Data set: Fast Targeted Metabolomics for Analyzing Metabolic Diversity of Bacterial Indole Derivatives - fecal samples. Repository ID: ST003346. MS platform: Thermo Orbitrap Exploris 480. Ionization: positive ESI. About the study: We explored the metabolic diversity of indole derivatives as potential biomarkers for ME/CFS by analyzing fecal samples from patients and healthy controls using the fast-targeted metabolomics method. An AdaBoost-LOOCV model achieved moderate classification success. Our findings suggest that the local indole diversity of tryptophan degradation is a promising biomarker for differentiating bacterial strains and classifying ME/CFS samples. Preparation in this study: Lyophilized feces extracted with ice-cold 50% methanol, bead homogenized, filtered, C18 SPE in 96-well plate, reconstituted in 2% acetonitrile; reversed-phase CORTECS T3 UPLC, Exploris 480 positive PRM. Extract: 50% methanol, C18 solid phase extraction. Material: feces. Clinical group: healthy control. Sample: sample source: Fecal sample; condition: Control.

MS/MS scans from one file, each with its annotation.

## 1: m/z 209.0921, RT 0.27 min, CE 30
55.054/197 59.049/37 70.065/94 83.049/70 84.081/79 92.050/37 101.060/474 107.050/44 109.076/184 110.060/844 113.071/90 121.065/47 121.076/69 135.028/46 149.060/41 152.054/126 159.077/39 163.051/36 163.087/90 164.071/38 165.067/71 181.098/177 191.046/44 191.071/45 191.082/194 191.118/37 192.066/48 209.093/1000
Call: Ion C10H13N2O3+, likely [M+H]+ of C10H12N2O3; structure open. (p = 0.83).
Fragment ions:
- m/z 55.054 C4H7+ (loss of C6H6N2O3)
- m/z 59.049 C3H7O+ (loss of C7H6N2O2)
- m/z 70.065 C4H8N+ (loss of C6H5NO3)
- m/z 83.049 C5H7O+ (loss of C5H6N2O2)
- m/z 84.081 C5H10N+ (loss of C5H3NO3)
- m/z 92.050 C6H6N+ (loss of C4H7NO3)
- m/z 101.060 C5H9O2+ (loss of C5H4N2O)
- m/z 107.050 C7H7O+ (loss of C3H6N2O2)
- m/z 109.076 C6H9N2+ (loss of C4H4O3)
- m/z 110.060 C6H8NO+ (loss of C4H5NO2)
- m/z 113.071 C5H9N2O+ (loss of C5H4O2)
- m/z 121.065 C8H9O+ (loss of C2H4N2O2)
- m/z 121.076 C7H9N2+ (loss of C3H4O3)
- m/z 149.060 C9H9O2+ (loss of CH4N2O)
- m/z 159.077 C6H11N2O3+ (loss of C4H2)
- m/z 163.051 C8H7N2O2+ (loss of C2H6O)
- m/z 163.087 C9H11N2O+ (loss of CH2O2)
- m/z 164.071 C9H10NO2+ (loss of CH3NO)
- m/z 165.067 C8H9N2O2+ (loss of C2H4O)
- m/z 181.098 C9H13N2O2+ (loss of CO)
- m/z 191.082 C10H11N2O2+ (loss of H2O)
- m/z 192.066 C10H10NO3+ (loss of NH3)
- m/z 209.093 C10H13N2O3+ precursor

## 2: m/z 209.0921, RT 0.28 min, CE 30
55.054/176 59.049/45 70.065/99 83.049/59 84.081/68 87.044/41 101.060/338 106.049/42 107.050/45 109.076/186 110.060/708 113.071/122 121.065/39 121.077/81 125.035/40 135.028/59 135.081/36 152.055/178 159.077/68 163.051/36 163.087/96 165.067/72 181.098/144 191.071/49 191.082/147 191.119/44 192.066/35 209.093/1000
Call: Ion C10H13N2O3+, likely [M+H]+ of C10H12N2O3; structure open. (p = 0.83).
Fragment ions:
- m/z 55.054 C4H7+ (loss of C6H6N2O3)
- m/z 59.049 C3H7O+ (loss of C7H6N2O2)
- m/z 70.065 C4H8N+ (loss of C6H5NO3)
- m/z 83.049 C5H7O+ (loss of C5H6N2O2)
- m/z 84.081 C5H10N+ (loss of C5H3NO3)
- m/z 87.044 C4H7O2+ (loss of C6H6N2O)
- m/z 101.060 C5H9O2+ (loss of C5H4N2O)
- m/z 107.050 C7H7O+ (loss of C3H6N2O2)
- m/z 109.076 C6H9N2+ (loss of C4H4O3)
- m/z 110.060 C6H8NO+ (loss of C4H5NO2)
- m/z 113.071 C5H9N2O+ (loss of C5H4O2)
- m/z 121.065 C8H9O+ (loss of C2H4N2O2)
- m/z 121.077 C7H9N2+ (loss of C3H4O3)
- m/z 125.035 C5H5N2O2+ (loss of C5H8O)
- m/z 135.081 C9H11O+ (loss of CH2N2O2)
- m/z 159.077 C6H11N2O3+ (loss of C4H2)
- m/z 163.051 C8H7N2O2+ (loss of C2H6O)
- m/z 163.087 C9H11N2O+ (loss of CH2O2)
- m/z 165.067 C8H9N2O2+ (loss of C2H4O)
- m/z 181.098 C9H13N2O2+ (loss of CO)
- m/z 191.082 C10H11N2O2+ (loss of H2O)
- m/z 192.066 C10H10NO3+ (loss of NH3)
- m/z 209.093 C10H13N2O3+ precursor

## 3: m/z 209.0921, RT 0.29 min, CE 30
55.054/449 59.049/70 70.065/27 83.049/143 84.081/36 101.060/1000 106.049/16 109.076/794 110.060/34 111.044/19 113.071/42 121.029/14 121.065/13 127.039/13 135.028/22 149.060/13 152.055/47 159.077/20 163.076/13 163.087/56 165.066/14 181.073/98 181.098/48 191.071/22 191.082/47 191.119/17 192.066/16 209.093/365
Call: Ion C10H13N2O3+, likely [M+H]+ of C10H12N2O3; structure open. (p = 0.86).
Fragment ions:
- m/z 55.054 C4H7+ (loss of C6H6N2O3)
- m/z 59.049 C3H7O+ (loss of C7H6N2O2)
- m/z 83.049 C5H7O+ (loss of C5H6N2O2)
- m/z 101.060 C5H9O2+ (loss of C5H4N2O)
- m/z 109.076 C6H9N2+ (loss of C4H4O3)
- m/z 113.071 C5H9N2O+ (loss of C5H4O2)
- m/z 163.087 C9H11N2O+ (loss of CH2O2)
- m/z 181.098 C9H13N2O2+ (loss of CO)
- m/z 191.082 C10H11N2O2+ (loss of H2O)
- m/z 209.093 C10H13N2O3+ precursor

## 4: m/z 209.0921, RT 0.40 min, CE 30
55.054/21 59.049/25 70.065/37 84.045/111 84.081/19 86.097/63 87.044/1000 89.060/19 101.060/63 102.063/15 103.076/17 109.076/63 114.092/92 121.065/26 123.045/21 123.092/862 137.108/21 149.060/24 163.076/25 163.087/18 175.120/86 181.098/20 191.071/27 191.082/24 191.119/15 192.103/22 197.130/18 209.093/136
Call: Ion C10H13N2O3+, likely [M+H]+ of C10H12N2O3; structure open. (p = 0.75).
Fragment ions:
- m/z 84.045 C4H6NO+ (loss of C6H7NO2)
- m/z 87.044 C4H7O2+ (loss of C6H6N2O)
- m/z 101.060 C5H9O2+ (loss of C5H4N2O)
- m/z 109.076 C6H9N2+ (loss of C4H4O3)
- m/z 123.092 C7H11N2+ (loss of C3H2O3)
- m/z 209.093 C10H13N2O3+ precursor

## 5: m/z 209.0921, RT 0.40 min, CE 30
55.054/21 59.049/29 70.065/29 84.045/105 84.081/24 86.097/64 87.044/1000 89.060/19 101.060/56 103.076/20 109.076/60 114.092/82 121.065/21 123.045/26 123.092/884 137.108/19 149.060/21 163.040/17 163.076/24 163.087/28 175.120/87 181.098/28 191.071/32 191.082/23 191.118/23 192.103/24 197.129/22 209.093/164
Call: Ion C10H13N2O3+, likely [M+H]+ of C10H12N2O3; structure open. (p = 0.75).
Fragment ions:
- m/z 84.045 C4H6NO+ (loss of C6H7NO2)
- m/z 87.044 C4H7O2+ (loss of C6H6N2O)
- m/z 101.060 C5H9O2+ (loss of C5H4N2O)
- m/z 109.076 C6H9N2+ (loss of C4H4O3)
- m/z 123.092 C7H11N2+ (loss of C3H2O3)
- m/z 209.093 C10H13N2O3+ precursor

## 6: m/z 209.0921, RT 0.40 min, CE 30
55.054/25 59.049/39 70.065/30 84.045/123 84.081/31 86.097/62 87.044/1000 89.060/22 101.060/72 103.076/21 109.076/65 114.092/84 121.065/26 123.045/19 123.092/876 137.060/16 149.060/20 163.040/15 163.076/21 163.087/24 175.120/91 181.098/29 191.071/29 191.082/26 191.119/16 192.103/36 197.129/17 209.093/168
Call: Ion C10H13N2O3+, likely [M+H]+ of C10H12N2O3; structure open. (p = 0.75).
Fragment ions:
- m/z 84.045 C4H6NO+ (loss of C6H7NO2)
- m/z 87.044 C4H7O2+ (loss of C6H6N2O)
- m/z 101.060 C5H9O2+ (loss of C5H4N2O)
- m/z 109.076 C6H9N2+ (loss of C4H4O3)
- m/z 123.092 C7H11N2+ (loss of C3H2O3)
- m/z 209.093 C10H13N2O3+ precursor

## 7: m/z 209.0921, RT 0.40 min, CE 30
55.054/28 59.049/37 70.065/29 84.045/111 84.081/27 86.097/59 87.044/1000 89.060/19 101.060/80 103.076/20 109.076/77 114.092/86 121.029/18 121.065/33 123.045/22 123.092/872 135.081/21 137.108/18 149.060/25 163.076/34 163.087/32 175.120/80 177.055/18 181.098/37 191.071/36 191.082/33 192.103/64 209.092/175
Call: Ion C10H13N2O3+, likely [M+H]+ of C10H12N2O3; structure open. (p = 0.75).
Fragment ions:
- m/z 84.045 C4H6NO+ (loss of C6H7NO2)
- m/z 87.044 C4H7O2+ (loss of C6H6N2O)
- m/z 101.060 C5H9O2+ (loss of C5H4N2O)
- m/z 109.076 C6H9N2+ (loss of C4H4O3)
- m/z 123.092 C7H11N2+ (loss of C3H2O3)
- m/z 209.092 C10H13N2O3+ precursor

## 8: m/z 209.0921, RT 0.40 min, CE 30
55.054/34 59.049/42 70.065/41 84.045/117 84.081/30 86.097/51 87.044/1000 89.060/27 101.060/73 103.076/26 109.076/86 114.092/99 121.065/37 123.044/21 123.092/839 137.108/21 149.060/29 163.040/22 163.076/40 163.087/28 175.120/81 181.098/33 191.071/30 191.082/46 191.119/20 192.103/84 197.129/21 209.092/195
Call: Ion C10H13N2O3+, likely [M+H]+ of C10H12N2O3; structure open. (p = 0.75).
Fragment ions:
- m/z 59.049 C3H7O+ (loss of C7H6N2O2)
- m/z 70.065 C4H8N+ (loss of C6H5NO3)
- m/z 84.045 C4H6NO+ (loss of C6H7NO2)
- m/z 87.044 C4H7O2+ (loss of C6H6N2O)
- m/z 101.060 C5H9O2+ (loss of C5H4N2O)
- m/z 109.076 C6H9N2+ (loss of C4H4O3)
- m/z 123.092 C7H11N2+ (loss of C3H2O3)
- m/z 191.082 C10H11N2O2+ (loss of H2O)
- m/z 209.092 C10H13N2O3+ precursor
